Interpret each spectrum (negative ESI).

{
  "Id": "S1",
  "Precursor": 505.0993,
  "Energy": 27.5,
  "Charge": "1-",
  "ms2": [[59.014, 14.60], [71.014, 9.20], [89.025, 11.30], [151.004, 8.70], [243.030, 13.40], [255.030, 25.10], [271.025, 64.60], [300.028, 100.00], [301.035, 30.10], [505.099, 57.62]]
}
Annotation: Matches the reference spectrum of Quercetin-3-O-glucosyl-6''-acetate. Formula C23H22O13, ion [M-H]-, structure CC(=O)OCC1OC(Oc2c(-c3ccc(O)c(O)c3)oc3cc(O)cc(O)c3c2=O)C(O)C(O)C1O. A positional isomer or stereoisomer could give the same spectrum.
Annotated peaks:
  m/z 243.030 C13H7O5-
  m/z 300.028 C15H8O7-•
  m/z 301.035 C15H9O7-
  m/z 505.099 C23H21O13- precursor

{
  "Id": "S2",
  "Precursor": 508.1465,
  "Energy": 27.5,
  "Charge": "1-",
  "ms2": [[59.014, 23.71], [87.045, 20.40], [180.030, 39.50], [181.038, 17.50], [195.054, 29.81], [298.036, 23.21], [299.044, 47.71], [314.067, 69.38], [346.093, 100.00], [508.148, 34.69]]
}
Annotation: C23H26NO12-; most likely C23H27NO12 as [M-H]-. No structure assigned. Confidence 0.96.
Annotated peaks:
  m/z 59.014 C2H3O2-
  m/z 87.045 C4H7O2-
  m/z 180.030 C8H6NO4-
  m/z 181.038 C8H7NO4-•
  m/z 195.054 C9H9NO4-•
  m/z 298.036 C15H8NO6-
  m/z 299.044 C15H9NO6-•
  m/z 314.067 C16H12NO6-
  m/z 346.093 C17H16NO7-
  m/z 508.148 C23H26NO12- precursor

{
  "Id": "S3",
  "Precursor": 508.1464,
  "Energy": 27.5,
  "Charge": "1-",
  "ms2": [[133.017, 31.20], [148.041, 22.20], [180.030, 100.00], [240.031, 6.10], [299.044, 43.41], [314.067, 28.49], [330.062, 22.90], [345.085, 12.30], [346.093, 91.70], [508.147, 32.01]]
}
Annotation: C23H26NO12-; most likely C23H27NO12 as [M-H]-. No structure assigned. Confidence 0.99.
Annotated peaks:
  m/z 148.041 C8H6NO2-
  m/z 180.030 C8H6NO4-
  m/z 299.044 C15H9NO6-•
  m/z 314.067 C16H12NO6-
  m/z 330.062 C16H12NO7-
  m/z 345.085 C17H15NO7-•
  m/z 346.093 C17H16NO7-
  m/z 508.147 C23H26NO12- precursor

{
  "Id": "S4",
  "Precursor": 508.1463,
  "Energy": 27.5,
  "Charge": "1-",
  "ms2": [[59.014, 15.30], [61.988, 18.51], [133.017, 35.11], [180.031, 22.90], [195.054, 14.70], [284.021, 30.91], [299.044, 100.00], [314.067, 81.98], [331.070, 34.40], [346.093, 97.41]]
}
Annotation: The ion is C23H26NO12-. Confidence 1.00.
Annotated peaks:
  m/z 59.014 C2H3O2-
  m/z 180.031 C8H6NO4-
  m/z 195.054 C9H9NO4-•
  m/z 299.044 C15H9NO6-•
  m/z 314.067 C16H12NO6-
  m/z 331.070 C16H13NO7-•
  m/z 346.093 C17H16NO7-

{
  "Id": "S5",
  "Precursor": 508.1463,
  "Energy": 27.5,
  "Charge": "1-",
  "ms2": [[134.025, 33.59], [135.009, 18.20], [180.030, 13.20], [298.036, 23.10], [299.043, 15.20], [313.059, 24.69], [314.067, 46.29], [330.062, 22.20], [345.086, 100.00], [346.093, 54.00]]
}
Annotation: C23H26NO12-; most likely C23H27NO12 as [M-H]-. No structure assigned. Confidence 0.99.
Annotated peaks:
  m/z 134.025 C7H4NO2-
  m/z 180.030 C8H6NO4-
  m/z 298.036 C15H8NO6-
  m/z 299.043 C15H9NO6-•
  m/z 313.059 C16H11NO6-•
  m/z 314.067 C16H12NO6-
  m/z 330.062 C16H12NO7-
  m/z 345.086 C17H15NO7-•
  m/z 346.093 C17H16NO7-

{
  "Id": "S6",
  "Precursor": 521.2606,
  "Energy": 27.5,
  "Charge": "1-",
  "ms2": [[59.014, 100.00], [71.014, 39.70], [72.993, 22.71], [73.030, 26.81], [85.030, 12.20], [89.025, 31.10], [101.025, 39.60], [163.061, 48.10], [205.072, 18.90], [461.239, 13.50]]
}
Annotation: The ion is C24H41O12-. Confidence 1.00.
Annotated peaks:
  m/z 59.014 C2H3O2-
  m/z 71.014 C3H3O2-
  m/z 72.993 C2HO3-
  m/z 73.030 C3H5O2-
  m/z 85.030 C4H5O2-
  m/z 89.025 C3H5O3-
  m/z 101.025 C4H5O3-
  m/z 163.061 C6H11O5-
  m/z 205.072 C8H13O6-
  m/z 461.239 C22H37O10-

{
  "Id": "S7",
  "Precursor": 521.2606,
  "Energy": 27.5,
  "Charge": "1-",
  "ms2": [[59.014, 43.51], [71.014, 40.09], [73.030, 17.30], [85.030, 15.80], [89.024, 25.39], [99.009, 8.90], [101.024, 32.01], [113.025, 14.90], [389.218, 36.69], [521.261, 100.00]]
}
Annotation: C24H41O12-; most likely C24H42O12 as [M-H]-. No structure assigned. Confidence 0.99.
Annotated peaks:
  m/z 59.014 C2H3O2-
  m/z 71.014 C3H3O2-
  m/z 73.030 C3H5O2-
  m/z 85.030 C4H5O2-
  m/z 89.024 C3H5O3-
  m/z 99.009 C4H3O3-
  m/z 101.024 C4H5O3-
  m/z 113.025 C5H5O3-
  m/z 389.218 C19H33O8-
  m/z 521.261 C24H41O12- precursor

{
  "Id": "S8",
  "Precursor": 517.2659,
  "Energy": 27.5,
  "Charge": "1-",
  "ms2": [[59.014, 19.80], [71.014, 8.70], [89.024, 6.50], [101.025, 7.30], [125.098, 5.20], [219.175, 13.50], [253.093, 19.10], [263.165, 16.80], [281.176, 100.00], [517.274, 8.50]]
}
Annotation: The ion is C25H41O11-. Confidence 0.97.
Annotated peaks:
  m/z 59.014 C2H3O2-
  m/z 71.014 C3H3O2-
  m/z 89.024 C3H5O3-
  m/z 101.025 C4H5O3-
  m/z 125.098 C8H13O-
  m/z 219.175 C15H23O-
  m/z 253.093 C9H17O8-
  m/z 263.165 C16H23O3-
  m/z 281.176 C16H25O4-

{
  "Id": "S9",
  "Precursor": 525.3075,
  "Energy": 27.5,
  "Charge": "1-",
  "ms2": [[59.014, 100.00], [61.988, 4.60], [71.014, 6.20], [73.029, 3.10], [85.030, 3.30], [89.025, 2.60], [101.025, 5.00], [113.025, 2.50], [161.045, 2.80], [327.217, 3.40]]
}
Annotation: C28H45O9-; most likely C28H46O9 as [M-H]-. No structure assigned. Confidence 0.96.
Annotated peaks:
  m/z 59.014 C2H3O2-
  m/z 71.014 C3H3O2-
  m/z 101.025 C4H5O3-

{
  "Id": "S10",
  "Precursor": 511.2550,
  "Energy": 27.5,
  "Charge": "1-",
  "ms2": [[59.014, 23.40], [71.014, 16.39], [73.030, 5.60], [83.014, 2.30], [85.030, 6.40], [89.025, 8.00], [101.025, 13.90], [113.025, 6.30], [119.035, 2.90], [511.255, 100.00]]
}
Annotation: C26H39O10-; most likely C26H40O10 as [M-H]-. No structure assigned. Confidence 0.99.
Annotated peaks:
  m/z 59.014 C2H3O2-
  m/z 71.014 C3H3O2-
  m/z 73.030 C3H5O2-
  m/z 83.014 C4H3O2-
  m/z 85.030 C4H5O2-
  m/z 89.025 C3H5O3-
  m/z 101.025 C4H5O3-
  m/z 113.025 C5H5O3-
  m/z 119.035 C4H7O4-
  m/z 511.255 C26H39O10- precursor

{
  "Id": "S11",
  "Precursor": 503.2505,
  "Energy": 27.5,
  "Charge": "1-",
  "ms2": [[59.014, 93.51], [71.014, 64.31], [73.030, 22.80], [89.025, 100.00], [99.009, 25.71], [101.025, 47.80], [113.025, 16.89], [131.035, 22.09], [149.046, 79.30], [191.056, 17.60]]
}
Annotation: C24H39O11-; most likely C24H40O11 as [M-H]-. No structure assigned. Confidence 0.97.
Annotated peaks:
  m/z 59.014 C2H3O2-
  m/z 71.014 C3H3O2-
  m/z 73.030 C3H5O2-
  m/z 89.025 C3H5O3-
  m/z 99.009 C4H3O3-
  m/z 101.025 C4H5O3-
  m/z 113.025 C5H5O3-
  m/z 131.035 C5H7O4-
  m/z 149.046 C5H9O5-
  m/z 191.056 C7H11O6-

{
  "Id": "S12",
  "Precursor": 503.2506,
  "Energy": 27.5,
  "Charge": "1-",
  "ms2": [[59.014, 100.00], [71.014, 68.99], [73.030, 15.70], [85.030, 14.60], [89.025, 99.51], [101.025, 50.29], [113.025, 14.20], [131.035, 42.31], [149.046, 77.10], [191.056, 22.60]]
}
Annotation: C24H39O11-; most likely C24H40O11 as [M-H]-. No structure assigned. Confidence 0.97.
Annotated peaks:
  m/z 59.014 C2H3O2-
  m/z 71.014 C3H3O2-
  m/z 73.030 C3H5O2-
  m/z 85.030 C4H5O2-
  m/z 89.025 C3H5O3-
  m/z 101.025 C4H5O3-
  m/z 113.025 C5H5O3-
  m/z 131.035 C5H7O4-
  m/z 149.046 C5H9O5-
  m/z 191.056 C7H11O6-

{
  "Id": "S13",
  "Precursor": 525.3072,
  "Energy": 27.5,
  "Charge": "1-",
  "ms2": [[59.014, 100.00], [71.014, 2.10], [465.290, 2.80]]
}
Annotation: C28H45O9-; most likely C28H46O9 as [M-H]-. No structure assigned. Confidence 0.96.
Annotated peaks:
  m/z 59.014 C2H3O2-

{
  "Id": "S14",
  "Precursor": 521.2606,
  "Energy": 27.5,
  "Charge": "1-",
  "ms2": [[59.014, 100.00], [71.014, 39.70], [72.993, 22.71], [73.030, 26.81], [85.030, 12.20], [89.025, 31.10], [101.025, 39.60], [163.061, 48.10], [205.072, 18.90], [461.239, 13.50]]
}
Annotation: The ion is C24H41O12-. Confidence 1.00.
Annotated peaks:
  m/z 59.014 C2H3O2-
  m/z 71.014 C3H3O2-
  m/z 72.993 C2HO3-
  m/z 73.030 C3H5O2-
  m/z 85.030 C4H5O2-
  m/z 89.025 C3H5O3-
  m/z 101.025 C4H5O3-
  m/z 163.061 C6H11O5-
  m/z 205.072 C8H13O6-
  m/z 461.239 C22H37O10-

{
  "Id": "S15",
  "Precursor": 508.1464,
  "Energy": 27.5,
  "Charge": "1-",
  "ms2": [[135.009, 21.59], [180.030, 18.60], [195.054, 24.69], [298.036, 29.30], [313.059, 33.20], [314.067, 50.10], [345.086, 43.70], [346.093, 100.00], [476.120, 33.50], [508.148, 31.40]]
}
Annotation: C23H26NO12-; most likely C23H27NO12 as [M-H]-. No structure assigned. Confidence 1.00.
Annotated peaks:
  m/z 180.030 C8H6NO4-
  m/z 195.054 C9H9NO4-•
  m/z 298.036 C15H8NO6-
  m/z 313.059 C16H11NO6-•
  m/z 314.067 C16H12NO6-
  m/z 345.086 C17H15NO7-•
  m/z 346.093 C17H16NO7-
  m/z 476.120 C22H22NO11-
  m/z 508.148 C23H26NO12- precursor

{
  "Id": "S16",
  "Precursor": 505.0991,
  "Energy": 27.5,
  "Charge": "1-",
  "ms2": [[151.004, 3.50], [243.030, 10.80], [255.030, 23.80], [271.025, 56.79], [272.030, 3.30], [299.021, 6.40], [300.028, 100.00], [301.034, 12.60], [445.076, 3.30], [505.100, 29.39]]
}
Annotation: Quercetin-3-O-glucosyl-6''-acetate, C23H22O13, [M-H]-, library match (level 2). SMILES c1c(O)cc2oc(-c3ccc(O)c(O)c3)c(OC3OC(COC(C)=O)C(O)C(O)C3O)c(=O)c2c1O Stereochemistry is not determined. Compound class: Phenylpropanoids and polyketides > Flavonoids.
Annotated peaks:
  m/z 243.030 C13H7O5-
  m/z 300.028 C15H8O7-•
  m/z 505.100 C23H21O13- precursor

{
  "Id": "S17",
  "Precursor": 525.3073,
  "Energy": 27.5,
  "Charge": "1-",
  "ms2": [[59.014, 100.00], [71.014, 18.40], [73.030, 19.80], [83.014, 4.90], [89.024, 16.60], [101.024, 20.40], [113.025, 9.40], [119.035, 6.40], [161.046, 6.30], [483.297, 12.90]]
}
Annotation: C28H45O9-; most likely C28H46O9 as [M-H]-. No structure assigned. Confidence 0.95.
Annotated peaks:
  m/z 59.014 C2H3O2-
  m/z 71.014 C3H3O2-
  m/z 73.030 C3H5O2-
  m/z 83.014 C4H3O2-
  m/z 89.024 C3H5O3-
  m/z 101.024 C4H5O3-
  m/z 113.025 C5H5O3-
  m/z 119.035 C4H7O4-
  m/z 161.046 C6H9O5-
  m/z 483.297 C26H43O8-

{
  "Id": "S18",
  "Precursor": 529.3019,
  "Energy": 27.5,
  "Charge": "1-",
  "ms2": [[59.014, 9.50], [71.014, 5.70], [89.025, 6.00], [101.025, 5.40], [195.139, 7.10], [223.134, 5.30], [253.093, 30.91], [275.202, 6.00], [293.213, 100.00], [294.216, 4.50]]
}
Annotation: The ion is C27H45O10-. Likely class: Fatty Acyls. Confidence 1.00.
Annotated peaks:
  m/z 59.014 C2H3O2-
  m/z 71.014 C3H3O2-
  m/z 89.025 C3H5O3-
  m/z 101.025 C4H5O3-
  m/z 195.139 C12H19O2-
  m/z 223.134 C13H19O3-
  m/z 253.093 C9H17O8-
  m/z 275.202 C18H27O2-
  m/z 293.213 C18H29O3-

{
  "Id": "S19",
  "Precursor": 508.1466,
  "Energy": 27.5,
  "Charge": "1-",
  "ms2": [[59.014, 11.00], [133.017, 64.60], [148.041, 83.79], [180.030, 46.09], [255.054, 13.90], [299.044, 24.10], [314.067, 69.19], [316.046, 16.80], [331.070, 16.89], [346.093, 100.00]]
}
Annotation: C23H26NO12-; most likely C23H27NO12 as [M-H]-. No structure assigned. Confidence 0.98.
Annotated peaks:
  m/z 59.014 C2H3O2-
  m/z 148.041 C8H6NO2-
  m/z 180.030 C8H6NO4-
  m/z 255.054 C14H9NO4-•
  m/z 299.044 C15H9NO6-•
  m/z 314.067 C16H12NO6-
  m/z 316.046 C15H10NO7-
  m/z 331.070 C16H13NO7-•
  m/z 346.093 C17H16NO7-

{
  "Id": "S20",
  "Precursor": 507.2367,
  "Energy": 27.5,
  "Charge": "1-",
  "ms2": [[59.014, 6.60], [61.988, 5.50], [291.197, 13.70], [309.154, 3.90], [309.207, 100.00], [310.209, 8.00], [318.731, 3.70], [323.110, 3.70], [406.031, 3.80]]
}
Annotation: C24H40ClO9-; most likely C24H40O9 as [M+Cl]-. No structure assigned. Confidence 0.93.
Annotated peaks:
  m/z 59.014 C2H3O2-
  m/z 291.197 C18H27O3-
  m/z 309.207 C18H29O4-

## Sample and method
Species named by the depositors: Aconitum carmichaelii
Mass spectrometer: Q Exactive
Dataset: Reference metabolome of Aconitum carmichaelii, several tissues, redundant spectra removed
